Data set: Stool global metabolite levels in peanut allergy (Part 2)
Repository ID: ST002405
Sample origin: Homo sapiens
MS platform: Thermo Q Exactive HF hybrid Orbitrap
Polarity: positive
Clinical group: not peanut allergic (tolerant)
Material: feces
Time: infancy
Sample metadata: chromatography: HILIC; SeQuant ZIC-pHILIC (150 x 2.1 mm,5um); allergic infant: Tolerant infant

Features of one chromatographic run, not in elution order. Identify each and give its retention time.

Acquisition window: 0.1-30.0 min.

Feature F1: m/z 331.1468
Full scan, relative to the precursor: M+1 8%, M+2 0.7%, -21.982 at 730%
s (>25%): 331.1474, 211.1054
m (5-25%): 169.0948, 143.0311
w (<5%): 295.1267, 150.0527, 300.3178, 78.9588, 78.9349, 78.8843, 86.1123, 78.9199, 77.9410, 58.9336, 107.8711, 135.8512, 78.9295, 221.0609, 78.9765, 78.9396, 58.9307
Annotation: Ion C12H24N2NaO7+, likely [M+Na]+ of C12H24N2O7; structure open. Observed at 16.0 min.
Peak formulas, by exact mass: 150.0527 C6H9NNaO2+; 169.0948 C6H14N2NaO2+; 211.1054 C8H16N2NaO3+; 331.1474 C12H24N2NaO7+ precursor
Chance of each structure for C12H24N2O7 [M+Na]+: 42% NC(CCCCNC(C=O)C(O)C(O)C(O)CO)C(=O)O; 4% NC(CCCCNC1OC(CO)C(O)C(O)C1O)C(=O)O; 4% Glucoselysine, NC(CCCCNC1C(O)OC(CO)C(O)C1O)C(=O)O; 50% other

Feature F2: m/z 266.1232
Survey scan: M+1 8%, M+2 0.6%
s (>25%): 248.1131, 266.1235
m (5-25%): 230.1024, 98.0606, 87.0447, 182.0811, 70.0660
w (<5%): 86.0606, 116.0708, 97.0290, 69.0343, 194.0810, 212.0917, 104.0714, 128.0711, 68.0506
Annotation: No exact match. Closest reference: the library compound, O=CC(NCC(O)CO)C(O)C(O)C(O)CO ([M+H]+ 254.1234), shifted by +12.0000 (+C). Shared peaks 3, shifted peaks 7. Likely C10H19NO7, observed as [M+H]+. The scaffold is a hypothesis. Observed at 12.0 min.
Peak formulas, by exact mass: 86.0606 C4H8NO+; 97.0290 C5H5O2+; 98.0606 C5H8NO+; 104.0714 C4H10NO2+; 116.0708 C5H10NO2+; 128.0711 C6H10NO2+; 182.0811 C9H12NO3+; 194.0810 C10H12NO3+; 212.0917 C10H14NO4+; 230.1024 C10H16NO5+; 248.1131 C10H18NO6+; 266.1235 C10H20NO7+ precursor

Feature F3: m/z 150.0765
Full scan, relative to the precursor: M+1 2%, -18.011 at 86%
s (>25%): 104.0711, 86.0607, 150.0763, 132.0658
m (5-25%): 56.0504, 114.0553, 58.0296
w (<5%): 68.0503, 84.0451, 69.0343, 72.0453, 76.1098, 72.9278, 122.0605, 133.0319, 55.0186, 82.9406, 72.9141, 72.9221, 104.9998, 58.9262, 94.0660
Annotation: Ion C5H12NO4+, likely [M+H]+ of C5H11NO4; structure open. Likely class: Carboxylic acids and derivatives. Observed at 11.6 min.
Peak formulas, by exact mass: 56.0504 C3H6N+; 58.0296 C2H4NO+; 68.0503 C4H6N+; 84.0451 C4H6NO+; 86.0607 C4H8NO+; 104.0711 C4H10NO2+; 114.0553 C5H8NO2+; 132.0658 C5H10NO3+; 150.0763 C5H12NO4+ precursor
Chance of each structure for C5H11NO4 [M+H]+: 37% NC(CC(O)CO)C(=O)O; 6% 2-amino-4,4-dihydroxy-3-methylbutanoic acid, CC(C(O)O)C(N)C(=O)O; 57% other

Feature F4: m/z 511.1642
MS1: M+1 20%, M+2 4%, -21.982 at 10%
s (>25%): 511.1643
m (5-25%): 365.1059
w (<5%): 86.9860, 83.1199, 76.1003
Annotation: Ion formula C18H32NaO15+; adduct and structure open. Observed at 12.4 min.
Peak formulas, by exact mass: 365.1059 C12H22NaO11+; 511.1643 C18H32NaO15+ precursor
Chance of each structure for C18H32O15 [M+Na]+: 6% Glycan 3-Fucosyllactose, CC1OC(OC2C(O)C(O)OC(CO)C2OC2OC(CO)C(O)C(O)C2O)C(O)C(O)C1O; 5% CC1OC(OC2C(CO)OC(OCC3OC(O)C(O)C(O)C3O)C(O)C2O)C(O)C(O)C1O; 4% CC1OC(OC2C(O)C(CO)OC(O)C2OC2OC(CO)C(O)C(O)C2O)C(O)C(O)C1O; 4% Glycan B-Trisaccharide, CC1OC(OC2C(O)OC(CO)C(O)C2OC2OC(CO)C(O)C(O)C2O)C(O)C(O)C1O; 3% beta-Fucp-(1->4)-[beta-Glcp-(1->3)]-Galp, CC1OC(OC2C(CO)OC(O)C(O)C2OC2OC(CO)C(O)C(O)C2O)C(O)C(O)C1O; 78% other

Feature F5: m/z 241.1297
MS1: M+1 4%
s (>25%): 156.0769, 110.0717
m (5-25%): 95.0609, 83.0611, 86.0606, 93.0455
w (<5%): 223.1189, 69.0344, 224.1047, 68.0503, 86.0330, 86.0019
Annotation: C10H16N4O3, seen as [M+H]+; assigned to Homocarnosine, NCCCC(=O)NC(Cc1cnc[nH]1)C(=O)O. Likely class: Peptidomimetics. Observed at 12.5 min.
Peak formulas, by exact mass: 83.0611 C4H7N2+ from *Cc1cnc[nH]1; 86.0606 C4H8NO+ from *C(=O)CCCN; 93.0455 C5H5N2+; 95.0609 C5H7N2+; 110.0717 C5H8N3+ histidine immonium; 156.0769 C6H10N3O2+ from *NC(Cc1cnc[nH]1)C(=O)O; 223.1189 C10H15N4O2+
Chance of each structure for C10H16N4O3 [M+H]+: 96% Homocarnosine, NCCCC(=O)NC(Cc1cnc[nH]1)C(=O)O; 4% other

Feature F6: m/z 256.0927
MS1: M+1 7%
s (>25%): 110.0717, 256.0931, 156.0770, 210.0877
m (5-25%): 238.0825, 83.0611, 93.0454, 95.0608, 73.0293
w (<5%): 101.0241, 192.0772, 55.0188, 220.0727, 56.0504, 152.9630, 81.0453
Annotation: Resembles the [M+H]+ spectrum of N-Acetylhistidine (CC(=O)NC(Cc1cnc[nH]1)C(=O)O, m/z 198.0873); the precursor differs by +C2H2O2. (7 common, 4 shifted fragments) That gives C10H13N3O5 ([M+H]+). Observed at 11.5 min.
Peak formulas, by exact mass: 56.0504 C3H6N+; 81.0453 C4H5N2+; 83.0611 C4H7N2+; 93.0454 C5H5N2+; 95.0608 C5H7N2+; 101.0241 C4H5O3+; 110.0717 C5H8N3+; 156.0770 C6H10N3O2+; 192.0772 C9H10N3O2+; 210.0877 C9H12N3O3+; 238.0825 C10H12N3O4+; 256.0931 C10H14N3O5+ precursor

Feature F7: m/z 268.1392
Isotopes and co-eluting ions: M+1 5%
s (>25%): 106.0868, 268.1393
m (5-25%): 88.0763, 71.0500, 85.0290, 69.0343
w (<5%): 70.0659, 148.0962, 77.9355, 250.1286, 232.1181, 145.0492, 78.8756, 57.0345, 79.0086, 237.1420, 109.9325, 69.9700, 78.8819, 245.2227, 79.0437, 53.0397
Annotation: Ion C10H22NO7+, likely [M+H]+ of C10H21NO7; structure open. Observed at 14.7 min.
Peak formulas, by exact mass: 69.0343 C4H5O+; 71.0500 C4H7O+; 85.0290 C4H5O2+; 88.0763 C4H10NO+; 106.0868 C4H12NO2+; 268.1393 C10H22NO7+ precursor

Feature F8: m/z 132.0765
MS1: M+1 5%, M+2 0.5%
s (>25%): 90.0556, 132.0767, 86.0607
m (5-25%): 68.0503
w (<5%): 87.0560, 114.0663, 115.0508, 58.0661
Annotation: [M+H]+, C4H9N3O2, CN(CC(=O)O)C(=N)N, Creatine [level 2]. (Organic acids and derivatives > Carboxylic acids and derivatives). Observed at 11.0 min.
Peak formulas, by exact mass: 58.0661 C3H8N+; 87.0560 C3H7N2O+; 90.0556 C3H8NO2+; 114.0663 C4H8N3O+; 115.0508 C4H7N2O2+; 132.0767 C4H10N3O2+ precursor

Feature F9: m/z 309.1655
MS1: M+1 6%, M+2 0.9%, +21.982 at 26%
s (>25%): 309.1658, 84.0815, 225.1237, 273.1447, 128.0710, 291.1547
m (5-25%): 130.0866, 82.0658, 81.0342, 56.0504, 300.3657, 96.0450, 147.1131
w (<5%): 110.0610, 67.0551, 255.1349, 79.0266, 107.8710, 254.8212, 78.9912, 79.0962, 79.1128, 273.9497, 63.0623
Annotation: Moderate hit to fructosyl-lysine, NC(CCCCNCC(=O)C(O)C(O)C(O)CO)C(=O)O; C12H24N2O7 as [M+H]+. The formula is firmer than the structure. Compound class: Carboxylic acids and derivatives. Observed at 15.5 min.
Peak formulas, by exact mass: 81.0342 C5H5O+; 82.0658 C5H8N+; 84.0815 C5H10N+; 96.0450 C5H6NO+; 110.0610 C6H8NO+; 128.0710 C6H10NO2+; 130.0866 C6H12NO2+; 147.1131 C6H15N2O2+; 225.1237 C11H17N2O3+; 255.1349 C12H19N2O4+; 273.1447 C12H21N2O5+; 291.1547 C12H23N2O6+; 309.1658 C12H25N2O7+ precursor

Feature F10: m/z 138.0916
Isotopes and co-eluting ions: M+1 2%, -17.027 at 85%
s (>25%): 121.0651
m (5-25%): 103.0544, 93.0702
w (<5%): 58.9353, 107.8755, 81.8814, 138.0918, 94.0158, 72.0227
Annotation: Ion formula C8H12NO+; adduct and structure open. Observed at 16.3 min.
Peak formulas, by exact mass: 93.0702 C7H9+; 103.0544 C8H7+; 121.0651 C8H9O+; 138.0918 C8H12NO+ precursor

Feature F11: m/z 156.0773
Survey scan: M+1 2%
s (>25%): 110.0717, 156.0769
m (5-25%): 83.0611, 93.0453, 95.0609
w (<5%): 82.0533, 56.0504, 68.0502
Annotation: Putatively histidine (C6H9N3O2, [M+H]+): c1nc[nH]c1CC(N)C(=O)O. Class: Organic acids and derivatives > Carboxylic acids and derivatives. Observed at 12.1 min.
Peak formulas, by exact mass: 56.0504 C3H6N+; 68.0502 C4H6N+; 83.0611 C4H7N2+ from *Cc1cnc[nH]1; 93.0453 C5H5N2+; 95.0609 C5H7N2+; 110.0717 C5H8N3+ histidine immonium; 156.0769 C6H10N3O2+ precursor

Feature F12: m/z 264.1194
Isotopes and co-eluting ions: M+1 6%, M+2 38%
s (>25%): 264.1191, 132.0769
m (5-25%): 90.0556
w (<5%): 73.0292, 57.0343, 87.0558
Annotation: Ion C9H18N3O6+, likely [M+H]+ of C9H17N3O6; structure open. Likely class: Carboxylic acids and derivatives. Observed at 11.9 min.
Peak formulas, by exact mass: 73.0292 C3H5O2+; 90.0556 C3H8NO2+; 132.0769 C4H10N3O2+; 264.1191 C9H18N3O6+ precursor
Chance of each structure for C9H17N3O6 [M+H]+: 35% Creatine riboside, CN(CC(=O)O)C(N)=NC1OC(CO)C(O)C1O; 3% CN(CC(=O)OC1OCC(O)C(O)C1O)C(=N)N (in silico); 62% other
